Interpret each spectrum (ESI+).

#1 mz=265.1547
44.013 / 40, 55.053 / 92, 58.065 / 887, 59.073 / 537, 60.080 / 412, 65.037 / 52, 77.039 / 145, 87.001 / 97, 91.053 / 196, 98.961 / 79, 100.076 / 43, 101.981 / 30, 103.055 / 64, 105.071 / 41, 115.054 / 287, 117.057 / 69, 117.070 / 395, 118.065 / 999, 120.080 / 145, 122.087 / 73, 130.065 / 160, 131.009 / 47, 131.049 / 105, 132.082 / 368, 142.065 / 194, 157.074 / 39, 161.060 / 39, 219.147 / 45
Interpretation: The ion is C14H21N2O3+. RT = 208 s.
Ranked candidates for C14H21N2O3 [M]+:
- C[N+](C)(C)CC(=O)NC(Cc1ccccc1)C(=O)O (in silico): 0.22
- other: 0.78
Peak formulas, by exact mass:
- m/z 142.065 C10H8N+
- m/z 131.049 C9H7O+
- m/z 130.065 C9H8N+
- m/z 120.080 C8H10N+
- m/z 118.065 C8H8N+
- m/z 117.070 C9H9+
- m/z 115.054 C9H7+
- m/z 103.055 C8H7+
- m/z 100.076 C5H10NO+
- m/z 91.053 C7H7+
- m/z 77.039 C6H5+
- m/z 60.080 C3H10N+
- m/z 58.065 C3H8N+
- m/z 55.053 C4H7+
- m/z 44.013 CH2NO+

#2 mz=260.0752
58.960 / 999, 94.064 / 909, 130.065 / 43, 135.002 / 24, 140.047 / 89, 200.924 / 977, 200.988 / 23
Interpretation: Unknown. RT = 206 s

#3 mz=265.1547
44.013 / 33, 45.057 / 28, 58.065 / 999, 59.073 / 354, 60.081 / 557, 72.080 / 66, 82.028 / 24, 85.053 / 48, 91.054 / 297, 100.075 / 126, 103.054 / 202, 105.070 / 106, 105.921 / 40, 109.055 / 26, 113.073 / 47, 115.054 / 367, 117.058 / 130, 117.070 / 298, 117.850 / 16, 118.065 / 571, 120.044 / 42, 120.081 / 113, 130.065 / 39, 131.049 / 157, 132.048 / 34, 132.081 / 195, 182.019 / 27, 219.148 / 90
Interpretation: The ion is C14H21N2O3+. RT = 207 s.
Ranked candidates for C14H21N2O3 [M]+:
- C[N+](C)(C)CC(=O)NC(Cc1ccccc1)C(=O)O (in silico): 0.22
- other: 0.78
Peak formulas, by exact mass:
- m/z 219.148 C13H19N2O+ loss of CH2O2
- m/z 132.081 C9H10N+
- m/z 131.049 C9H7O+
- m/z 120.081 C8H10N+
- m/z 120.044 C7H6NO+
- m/z 118.065 C8H8N+
- m/z 117.070 C9H9+
- m/z 115.054 C9H7+
- m/z 105.070 C8H9+
- m/z 103.054 C8H7+
- m/z 100.075 C5H10NO+
- m/z 91.054 C7H7+
- m/z 72.080 C4H10N+
- m/z 60.081 C3H10N+
- m/z 58.065 C3H8N+

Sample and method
Source: Aspergillus section Flavi
MS platform: Agilent Quadrupole Time-of-Flight LC/MS
Time: 7 days
Material: agar culture plugs
Extract: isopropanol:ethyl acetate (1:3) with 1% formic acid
Medium: Czapek yeast agar (CYA)
Data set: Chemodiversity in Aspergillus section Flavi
